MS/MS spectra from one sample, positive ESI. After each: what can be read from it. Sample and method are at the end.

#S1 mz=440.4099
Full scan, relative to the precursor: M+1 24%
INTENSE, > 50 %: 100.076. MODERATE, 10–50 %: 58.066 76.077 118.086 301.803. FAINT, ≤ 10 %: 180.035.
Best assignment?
Ion C27H54NO3+, likely [M+H]+ of C27H53NO3; structure open. Likely class: Fatty Acyls. Elutes at 4.8 min. CE 40.
Fragment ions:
- 118.086: C5H12NO2+
- 100.076: C5H10NO+
- 76.077: C3H10NO+
- 58.066: C3H8N+

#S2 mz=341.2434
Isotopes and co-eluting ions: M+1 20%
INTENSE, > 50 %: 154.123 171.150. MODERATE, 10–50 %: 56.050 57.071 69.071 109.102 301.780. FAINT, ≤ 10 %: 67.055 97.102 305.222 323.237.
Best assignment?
The ion is C18H33N2O4+. Elutes at 4.9 min. CE 40.
Fragment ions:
- 171.150: C9H19N2O+ (loss of C9H14O3)
- 154.123: C9H16NO+ (loss of C9H17NO3)
- 109.102: C8H13+
- 97.102: C7H13+
- 69.071: C5H9+
- 67.055: C5H7+
- 57.071: C4H9+
- 56.050: C3H6N+

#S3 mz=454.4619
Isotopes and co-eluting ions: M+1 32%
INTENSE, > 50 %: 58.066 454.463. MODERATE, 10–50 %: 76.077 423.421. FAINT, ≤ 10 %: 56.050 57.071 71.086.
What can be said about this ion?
Ion C29H60NO2+, likely [M+H]+ of C29H59NO2; structure open. Likely class: Fatty Acyls. Elutes at 5.1 min. CE 40.
Fragment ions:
- 454.463: C29H60NO2+ precursor
- 76.077: C3H10NO+
- 58.066: C3H8N+
- 57.071: C4H9+

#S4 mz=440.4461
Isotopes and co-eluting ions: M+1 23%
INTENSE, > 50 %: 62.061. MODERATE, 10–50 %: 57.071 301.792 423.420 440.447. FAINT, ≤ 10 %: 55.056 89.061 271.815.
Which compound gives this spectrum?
Ion C28H58NO2+, likely [M+H]+ of C28H57NO2; structure open. Likely class: Organonitrogen compounds. Elutes at 5.1 min. CE 40.
Fragment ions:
- 440.447: C28H58NO2+ precursor
- 62.061: C2H8NO+
- 57.071: C4H9+
- 55.056: C4H7+
Ranked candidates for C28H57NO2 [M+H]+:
- NAE 26:0, CCCCCCCCCCCCCCCCCCCCCCCCCC(=O)NCCO: 0.49
- not listed: 0.51

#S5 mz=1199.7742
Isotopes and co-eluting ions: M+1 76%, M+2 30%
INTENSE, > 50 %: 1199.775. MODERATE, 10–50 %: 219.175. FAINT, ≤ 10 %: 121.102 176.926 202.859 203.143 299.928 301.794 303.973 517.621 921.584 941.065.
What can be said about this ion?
Antioxidant 1010, CC(C)(C)c1cc(CCC(=O)OCC(COC(=O)CCc2cc(C(C)(C)C)c(O)c(C(C)(C)C)c2)(COC(=O)CCc2cc(C(C)(C)C)c(O)c(C(C)(C)C)c2)COC(=O)CCc2cc(C(C)(C)C)c(O)c(C(C)(C)C)c2)cc(C(C)(C)C)c1O; C73H108O12, [M+Na]+. No standard was run. Elutes at 5.5 min. CE 40.
Fragment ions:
- 1199.775: C73H108NaO12+ precursor
- 219.175: C15H23O+ (piece *Cc1cc(C(C)(C)C)c(O)c(C(C)(C)C)c1)
- 203.143: C14H19O+
Ranked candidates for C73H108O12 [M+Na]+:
- Antioxidant 1010, CC(C)(C)c1cc(CCC(=O)OCC(COC(=O)CCc2cc(C(C)(C)C)c(O)c(C(C)(C)C)c2)(COC(=O)CCc2cc(C(C)(C)C)c(O)c(C(C)(C)C)c2)COC(=O)CCc2cc(C(C)(C)C)c(O)c(C(C)(C)C)c2)cc(C(C)(C)C)c1O: 0.91
- not listed: 0.09

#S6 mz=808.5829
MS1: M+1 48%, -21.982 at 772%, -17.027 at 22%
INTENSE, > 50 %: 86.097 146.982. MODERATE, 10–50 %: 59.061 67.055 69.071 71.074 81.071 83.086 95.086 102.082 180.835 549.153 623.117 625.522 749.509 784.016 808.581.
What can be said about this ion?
[M+Na]+ of PC 36:2, C44H84NO8P. Another ion of the same compound would help confirm this. Elutes at 5.7 min. CE 40.
Fragment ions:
- 808.581: C44H84NNaO8P+ precursor
- 146.982: C2H5NaO4P+
- 95.086: C7H11+
- 86.097: C5H12N+
- 83.086: C6H11+
- 81.071: C6H9+
- 69.071: C5H9+
- 67.055: C5H7+

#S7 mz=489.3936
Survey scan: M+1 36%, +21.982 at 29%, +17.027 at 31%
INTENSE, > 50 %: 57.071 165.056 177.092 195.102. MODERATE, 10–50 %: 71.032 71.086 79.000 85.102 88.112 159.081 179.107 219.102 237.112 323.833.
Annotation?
The ion is C31H53O4+. Elutes at 5.7 min. CE 40.
Fragment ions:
- 195.102: C11H15O3+
- 179.107: C11H15O2+
- 177.092: C11H13O2+
- 165.056: C9H9O3+
- 159.081: C11H11O+
- 85.102: C6H13+
- 71.086: C5H11+
- 57.071: C4H9+

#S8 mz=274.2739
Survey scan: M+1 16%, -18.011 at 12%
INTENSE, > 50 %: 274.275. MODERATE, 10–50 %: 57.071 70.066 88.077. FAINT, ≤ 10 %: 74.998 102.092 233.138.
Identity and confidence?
The ion is C16H36NO2+. Elutes at 5.8 min. CE 40.
Fragment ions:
- 274.275: C16H36NO2+ precursor
- 102.092: C5H12NO+ (loss of C11H24O)
- 88.077: C4H10NO+ (loss of C12H26O)
- 70.066: C4H8N+
- 57.071: C4H9+
Ranked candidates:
- Lauryldiethanolamine, CCCCCCCCCCCCN(CCO)CCO as [M+H]+: 0.16
- 2-[2-ethyldecyl(2-hydroxyethyl)amino]ethanol, CCCCCCCCC(CC)CN(CCO)CCO as [M+H]+: 0.05
- Palmitic acid, CCCCCCCCCCCCCCCC(=O)O as [M+NH4]+: 0.04
- not listed: 0.75

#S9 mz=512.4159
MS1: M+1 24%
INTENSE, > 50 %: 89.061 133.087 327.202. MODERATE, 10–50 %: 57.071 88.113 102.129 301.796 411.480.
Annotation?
The ion is C26H58NO8+. Likely class: Organooxygen compounds. Elutes at 5.8 min. CE 40.
Fragment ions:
- 327.202: C14H31O8+ (loss of C12H27N)
- 133.087: C6H13O3+
- 89.061: C4H9O2+
- 57.071: C4H9+

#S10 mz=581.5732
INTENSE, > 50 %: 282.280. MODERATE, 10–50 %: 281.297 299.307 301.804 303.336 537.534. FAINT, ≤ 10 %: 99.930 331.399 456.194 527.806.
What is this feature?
Unknown. Elutes at 5.9 min. CE 40.

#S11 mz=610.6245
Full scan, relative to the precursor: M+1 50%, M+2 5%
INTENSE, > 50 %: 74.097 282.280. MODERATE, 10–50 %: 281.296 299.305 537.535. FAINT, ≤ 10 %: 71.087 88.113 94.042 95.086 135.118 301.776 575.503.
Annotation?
Unknown. Elutes at 6.0 min. CE 40.

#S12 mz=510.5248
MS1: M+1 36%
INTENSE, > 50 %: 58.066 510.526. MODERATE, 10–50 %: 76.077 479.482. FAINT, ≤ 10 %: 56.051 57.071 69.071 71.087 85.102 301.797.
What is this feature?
Ion C33H68NO2+, likely [M+H]+ of C33H67NO2; structure open. Likely class: Fatty Acyls. Elutes at 6.5 min. CE 40.
Fragment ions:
- 510.526: C33H68NO2+ precursor
- 76.077: C3H10NO+
- 71.087: C5H11+
- 58.066: C3H8N+
- 57.071: C4H9+

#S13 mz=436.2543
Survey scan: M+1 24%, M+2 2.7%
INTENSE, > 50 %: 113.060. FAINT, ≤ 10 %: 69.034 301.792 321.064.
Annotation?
Ion C20H38NO9+, likely [M+NH4]+ of C20H34O9; structure open. Likely class: Carboxylic acids and derivatives. Elutes at 6.5 min. CE 40.
Fragment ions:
- 113.060: C6H9O2+
- 69.034: C4H5O+
Ranked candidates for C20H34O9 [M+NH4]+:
- C=C(C)C(=O)OCCOCCOCCOCCOCCOCCOC(=O)C(=C)C: 0.56
- not listed: 0.44

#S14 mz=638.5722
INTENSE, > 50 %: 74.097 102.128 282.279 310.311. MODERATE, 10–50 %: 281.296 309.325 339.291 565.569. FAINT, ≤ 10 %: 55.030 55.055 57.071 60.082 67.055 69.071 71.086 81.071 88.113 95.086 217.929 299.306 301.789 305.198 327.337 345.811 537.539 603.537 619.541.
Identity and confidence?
The ion is C39H76NO5+. Likely class: Glycerolipids. Elutes at 6.6 min. CE 40.
Fragment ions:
- 339.291: C21H39O3+
- 69.071: C5H9+
- 67.055: C5H7+
- 57.071: C4H9+
- 55.055: C4H7+

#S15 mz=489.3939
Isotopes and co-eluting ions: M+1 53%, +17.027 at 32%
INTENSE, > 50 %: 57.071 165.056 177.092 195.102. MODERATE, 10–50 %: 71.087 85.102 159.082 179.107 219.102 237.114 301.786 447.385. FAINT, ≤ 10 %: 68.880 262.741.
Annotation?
The ion is C31H53O4+. Elutes at 6.9 min. CE 40.
Fragment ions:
- 447.385: C29H51O3+ (loss of C2H2O)
- 237.114: C13H17O4+
- 219.102: C13H15O3+
- 195.102: C11H15O3+
- 179.107: C11H15O2+
- 177.092: C11H13O2+
- 165.056: C9H9O3+
- 159.082: C11H11O+
- 85.102: C6H13+
- 71.087: C5H11+
- 57.071: C4H9+

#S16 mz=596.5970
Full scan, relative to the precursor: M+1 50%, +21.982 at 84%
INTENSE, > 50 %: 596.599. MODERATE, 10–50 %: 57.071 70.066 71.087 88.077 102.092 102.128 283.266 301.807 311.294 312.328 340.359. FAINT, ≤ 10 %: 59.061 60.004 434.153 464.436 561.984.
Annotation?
The ion is C38H78NO3+. Elutes at 6.9 min. CE 40.
Fragment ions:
- 596.599: C38H78NO3+ precursor
- 340.359: C22H46NO+
- 312.328: C20H42NO+
- 283.266: C18H35O2+
- 71.087: C5H11+
- 57.071: C4H9+

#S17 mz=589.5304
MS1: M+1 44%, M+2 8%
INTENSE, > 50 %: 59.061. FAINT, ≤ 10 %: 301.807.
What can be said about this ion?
The ion is C37H69N2O3+. Another ion of the same compound would help confirm this. Elutes at 7.0 min. CE 40.
Fragment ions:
- 59.061: C2H7N2+

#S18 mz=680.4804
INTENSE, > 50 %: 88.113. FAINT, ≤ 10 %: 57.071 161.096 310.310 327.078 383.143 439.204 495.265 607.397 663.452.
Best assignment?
The ion is C42H67NO4P+. Another ion of the same compound would help confirm this. Elutes at 7.3 min. CE 40.

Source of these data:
Mass spectrometer: Thermo Q Exactive HF hybrid Orbitrap
Study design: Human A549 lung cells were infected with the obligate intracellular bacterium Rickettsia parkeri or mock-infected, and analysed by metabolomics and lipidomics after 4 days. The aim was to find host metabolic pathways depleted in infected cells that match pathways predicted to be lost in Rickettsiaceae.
Run type: blank
Project: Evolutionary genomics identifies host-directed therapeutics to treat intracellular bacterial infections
